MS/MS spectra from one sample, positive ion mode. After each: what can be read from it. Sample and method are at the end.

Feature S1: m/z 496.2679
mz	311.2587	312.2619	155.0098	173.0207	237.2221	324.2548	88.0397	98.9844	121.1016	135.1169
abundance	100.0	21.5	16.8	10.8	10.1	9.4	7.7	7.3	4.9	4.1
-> Ion formula C22H43NO9P+; adduct and structure open. Likely class: Glycerophospholipids. Eluted at 6.1 min.
Assigned peaks: m/z 88.0397 C3H6NO2+; m/z 98.9844 H4O4P+; m/z 121.1016 C9H13+; m/z 135.1169 C10H15+; m/z 155.0098 C3H8O5P+; m/z 173.0207 C3H10O6P+; m/z 237.2221 C16H29O+; m/z 311.2587 C19H35O3+; m/z 324.2548 C19H34NO3+

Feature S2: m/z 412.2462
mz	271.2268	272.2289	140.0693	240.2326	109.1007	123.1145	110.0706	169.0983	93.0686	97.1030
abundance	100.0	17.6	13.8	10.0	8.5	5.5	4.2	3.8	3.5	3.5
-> Lipid: LPE 13:0 (C18H38NO7P, [M+H]+). Eluted at 5.6 min.
Assigned peaks: m/z 109.1007 C8H13+; m/z 240.2326 C15H30NO+; m/z 271.2268 C16H31O3+

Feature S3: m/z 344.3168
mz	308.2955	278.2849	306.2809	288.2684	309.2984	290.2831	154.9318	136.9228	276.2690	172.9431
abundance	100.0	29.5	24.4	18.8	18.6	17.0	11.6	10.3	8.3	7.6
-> C20H42NO3+; most likely C20H41NO3 as [M+H]+. No structure assigned. Eluted at 6.1 min.
Assigned peaks: m/z 276.2690 C19H34N+; m/z 278.2849 C19H36N+; m/z 308.2955 C20H38NO+

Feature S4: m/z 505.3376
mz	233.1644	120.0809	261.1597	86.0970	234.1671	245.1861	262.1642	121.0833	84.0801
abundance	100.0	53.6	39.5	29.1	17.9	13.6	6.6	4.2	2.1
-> Ion formula C27H45N4O5+; adduct and structure open. Likely class: Polypeptides. Eluted at 4.5 min.
Assigned peaks: m/z 86.0970 C5H12N+; m/z 120.0809 C8H10N+; m/z 233.1644 C14H21N2O+; m/z 245.1861 C12H25N2O3+; m/z 261.1597 C15H21N2O2+

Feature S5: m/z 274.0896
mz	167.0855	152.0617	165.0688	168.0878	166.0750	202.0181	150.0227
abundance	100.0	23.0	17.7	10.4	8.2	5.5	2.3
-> Ion formula C15H16NO2S+; adduct and structure open. Likely class: Benzene and substituted derivatives. Eluted at 4.2 min.
Assigned peaks: m/z 152.0617 C12H8+•; m/z 167.0855 C13H11+

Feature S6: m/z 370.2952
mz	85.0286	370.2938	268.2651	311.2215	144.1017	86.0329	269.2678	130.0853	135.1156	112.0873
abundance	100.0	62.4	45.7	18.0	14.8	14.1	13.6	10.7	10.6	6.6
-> Level 3: CAR 14:1 | C21H39NO4 | [M+H]+. Eluted at 6.0 min.
Assigned peaks: m/z 85.0286 C4H5O2+; m/z 144.1017 C7H14NO2+; m/z 268.2651 C17H34NO+; m/z 311.2215 C18H31O4+; m/z 370.2938 precursor

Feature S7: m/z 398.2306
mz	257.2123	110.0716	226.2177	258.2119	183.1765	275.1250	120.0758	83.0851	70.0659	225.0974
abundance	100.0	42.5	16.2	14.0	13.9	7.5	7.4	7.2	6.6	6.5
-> Lipid: LPE 12:0 (C17H36NO7P, [M+H]+). Eluted at 5.4 min.
Assigned peaks: m/z 70.0659 C4H8N+; m/z 83.0851 C6H11+; m/z 226.2177 C14H28NO+; m/z 257.2123 C15H29O3+; m/z 275.1250 C9H24O7P+

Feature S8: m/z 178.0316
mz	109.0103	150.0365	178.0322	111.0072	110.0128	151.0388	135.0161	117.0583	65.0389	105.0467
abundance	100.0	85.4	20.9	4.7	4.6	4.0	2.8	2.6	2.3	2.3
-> Ion formula C9H8NOS+; adduct and structure open. Possibly formed in the source. Eluted at 4.0 min.
Assigned peaks: m/z 109.0103 C6H5S+; m/z 178.0322 precursor

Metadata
Organism or sample type: Homo sapiens
MS platform: maXis
Study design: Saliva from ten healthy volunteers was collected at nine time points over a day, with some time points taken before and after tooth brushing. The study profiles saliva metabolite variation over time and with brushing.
Treatment: before tooth brushing
Extract: methanol
Material: saliva
Time: time point 1
Dataset: SEED - Saliva Metabolomics
MassIVE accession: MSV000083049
